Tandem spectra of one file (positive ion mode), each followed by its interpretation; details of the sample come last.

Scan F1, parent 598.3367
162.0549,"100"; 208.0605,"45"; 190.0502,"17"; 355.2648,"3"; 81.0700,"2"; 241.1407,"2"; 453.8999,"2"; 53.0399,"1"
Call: Unknown. It comes off at 376 s.

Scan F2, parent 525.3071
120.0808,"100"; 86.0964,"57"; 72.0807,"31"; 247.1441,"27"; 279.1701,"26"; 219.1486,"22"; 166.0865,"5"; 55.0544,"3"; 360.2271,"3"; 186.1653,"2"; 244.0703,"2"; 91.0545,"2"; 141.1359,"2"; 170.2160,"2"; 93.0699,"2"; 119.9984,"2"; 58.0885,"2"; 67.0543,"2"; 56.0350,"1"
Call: Ion C29H41N4O5+, likely [M+H]+ of C29H40N4O5; structure open. (p = 0.96). It comes off at 297 s.
Chance of each structure for C29H40N4O5 [M+H]+: CC(C)CC(NC(=O)C(NC(=O)C(N)Cc1ccccc1)C(C)C)C(=O)NC(Cc1ccccc1)C(=O)O (in silico), p=18%; CCC(C)C(NC(=O)C(NC(=O)C(N)Cc1ccccc1)C(C)C)C(=O)NC(Cc1ccccc1)C(=O)O (in silico), p=5%; something else, p=77%
Fragment ions: 72.0807 C4H10N+; 86.0964 C5H12N+; 120.0808 C8H10N+; 166.0865 C9H12NO2+; 219.1486 C13H19N2O+; 247.1441 C14H19N2O2+; 279.1701 C15H23N2O3+

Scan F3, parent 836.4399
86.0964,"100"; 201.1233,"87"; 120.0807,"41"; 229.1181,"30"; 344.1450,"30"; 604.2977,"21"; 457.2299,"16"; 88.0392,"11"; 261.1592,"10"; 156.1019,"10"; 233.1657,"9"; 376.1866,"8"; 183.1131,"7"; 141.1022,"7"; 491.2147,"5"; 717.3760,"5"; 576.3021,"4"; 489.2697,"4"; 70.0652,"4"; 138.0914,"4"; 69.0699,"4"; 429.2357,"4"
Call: Ion C39H62N7O13+, likely [M+H]+ of C39H61N7O13; structure open. Likely class: Polypeptides. (p = 0.95). It comes off at 302 s.
Fragment ions: 86.0964 C5H12N+; 88.0392 C3H6NO2+; 120.0807 C8H10N+; 141.1022 C7H13N2O+; 156.1019 C8H14NO2+; 183.1131 C9H15N2O2+; 201.1233 C9H17N2O3+; 229.1181 C10H17N2O4+; 233.1657 C14H21N2O+; 261.1592 C15H21N2O2+; 344.1450 C14H22N3O7+; 457.2299 C20H33N4O8+; 491.2147 C23H31N4O8+

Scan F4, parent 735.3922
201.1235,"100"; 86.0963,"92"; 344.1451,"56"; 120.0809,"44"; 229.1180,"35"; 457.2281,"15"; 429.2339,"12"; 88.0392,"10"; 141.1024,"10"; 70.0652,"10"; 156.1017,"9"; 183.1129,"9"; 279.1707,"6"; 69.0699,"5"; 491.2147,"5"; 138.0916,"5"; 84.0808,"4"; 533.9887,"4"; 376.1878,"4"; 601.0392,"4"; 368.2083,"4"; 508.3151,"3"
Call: Ion C35H55N6O11+, likely [M+H]+ of C35H54N6O11; structure open. Likely class: Polypeptides. (p = 0.98). It comes off at 303 s.
Fragment ions: 69.0699 C5H9+; 70.0652 C4H8N+; 84.0808 C5H10N+; 86.0963 C5H12N+; 88.0392 C3H6NO2+; 120.0809 C8H10N+; 138.0916 C8H12NO+; 141.1024 C7H13N2O+; 156.1017 C8H14NO2+; 183.1129 C9H15N2O2+; 201.1235 C9H17N2O3+; 229.1180 C10H17N2O4+; 279.1707 C15H23N2O3+; 344.1451 C14H22N3O7+; 457.2281 C20H33N4O8+; 491.2147 C23H31N4O8+

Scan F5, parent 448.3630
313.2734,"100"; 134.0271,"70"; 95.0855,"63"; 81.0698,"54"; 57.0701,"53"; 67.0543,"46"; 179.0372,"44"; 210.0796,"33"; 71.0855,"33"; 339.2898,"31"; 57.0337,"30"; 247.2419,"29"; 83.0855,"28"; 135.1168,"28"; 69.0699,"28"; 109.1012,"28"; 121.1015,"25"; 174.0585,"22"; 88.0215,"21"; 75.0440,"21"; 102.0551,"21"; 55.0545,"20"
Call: The ion is C24H50NO6+. (p = 0.91). It comes off at 467 s.
Fragment ions: 55.0545 C4H7+; 57.0337 C3H5O+; 57.0701 C4H9+; 67.0543 C5H7+; 69.0699 C5H9+; 71.0855 C5H11+; 75.0440 C3H7O2+; 81.0698 C6H9+; 83.0855 C6H11+; 95.0855 C7H11+; 109.1012 C8H13+; 121.1015 C9H13+; 135.1168 C10H15+; 313.2734 C19H37O3+; 339.2898 C21H39O3+

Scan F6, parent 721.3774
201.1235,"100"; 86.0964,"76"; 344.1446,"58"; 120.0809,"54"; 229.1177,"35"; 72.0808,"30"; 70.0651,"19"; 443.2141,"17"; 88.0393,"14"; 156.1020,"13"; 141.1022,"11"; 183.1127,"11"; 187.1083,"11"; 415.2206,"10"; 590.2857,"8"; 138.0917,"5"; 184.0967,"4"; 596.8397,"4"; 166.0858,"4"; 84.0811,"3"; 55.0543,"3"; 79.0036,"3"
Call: Ion C34H53N6O11+, likely [M+H]+ of C34H52N6O11; structure open. Likely class: Polypeptides. (p = 0.98). It comes off at 294 s.
Fragment ions: 70.0651 C4H8N+; 72.0808 C4H10N+; 86.0964 C5H12N+; 88.0393 C3H6NO2+; 120.0809 C8H10N+; 138.0917 C8H12NO+; 141.1022 C7H13N2O+; 156.1020 C8H14NO2+; 183.1127 C9H15N2O2+; 184.0967 C9H14NO3+; 187.1083 C8H15N2O3+; 201.1235 C9H17N2O3+; 229.1177 C10H17N2O4+; 443.2141 C19H31N4O8+; 590.2857 C33H40N3O7+

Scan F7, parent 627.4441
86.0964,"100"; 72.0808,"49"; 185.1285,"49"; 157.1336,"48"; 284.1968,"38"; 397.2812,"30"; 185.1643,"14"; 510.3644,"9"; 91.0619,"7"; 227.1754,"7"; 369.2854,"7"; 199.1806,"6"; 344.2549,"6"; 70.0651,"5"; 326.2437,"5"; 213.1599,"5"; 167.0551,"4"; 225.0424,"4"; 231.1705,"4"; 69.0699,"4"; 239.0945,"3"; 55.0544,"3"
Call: Ion C31H59N6O7+, likely [M+H]+ of C31H58N6O7; structure open. Likely class: Polypeptides. (p = 0.99). It comes off at 294 s.
Fragment ions: 70.0651 C4H8N+; 72.0808 C4H10N+; 86.0964 C5H12N+; 157.1336 C8H17N2O+; 167.0551 C5H11O6+; 185.1285 C9H17N2O2+; 185.1643 C10H21N2O+; 199.1806 C11H23N2O+; 213.1599 C11H21N2O2+; 227.1754 C12H23N2O2+; 231.1705 C11H23N2O3+; 284.1968 C14H26N3O3+; 326.2437 C17H32N3O3+; 344.2549 C17H34N3O4+; 369.2854 C19H37N4O3+; 397.2812 C20H37N4O4+; 510.3644 C26H48N5O5+

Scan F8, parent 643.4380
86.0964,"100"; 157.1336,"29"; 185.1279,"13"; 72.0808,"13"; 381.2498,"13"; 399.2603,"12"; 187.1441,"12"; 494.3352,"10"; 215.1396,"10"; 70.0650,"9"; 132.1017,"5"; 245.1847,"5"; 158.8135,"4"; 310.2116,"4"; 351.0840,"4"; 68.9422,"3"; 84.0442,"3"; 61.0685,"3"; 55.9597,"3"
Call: Ion C31H59N6O8+, likely [M+H]+ of C31H58N6O8; structure open. Likely class: Carboxylic acids and derivatives. (p = 0.98). It comes off at 309 s.
Fragment ions: 70.0650 C4H8N+; 72.0808 C4H10N+; 86.0964 C5H12N+; 132.1017 C6H14NO2+; 157.1336 C8H17N2O+; 185.1279 C9H17N2O2+; 187.1441 C9H19N2O2+; 215.1396 C10H19N2O3+; 310.2116 C16H28N3O3+; 399.2603 C19H35N4O5+

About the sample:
Species: Mus musculus
Mass spectrometer: Q Exactive
Preparation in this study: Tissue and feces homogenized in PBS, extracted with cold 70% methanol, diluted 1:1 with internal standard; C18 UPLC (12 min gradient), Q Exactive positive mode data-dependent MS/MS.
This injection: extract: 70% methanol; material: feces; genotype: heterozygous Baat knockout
Dataset: BAAT knockout mouse metabolome
Accession: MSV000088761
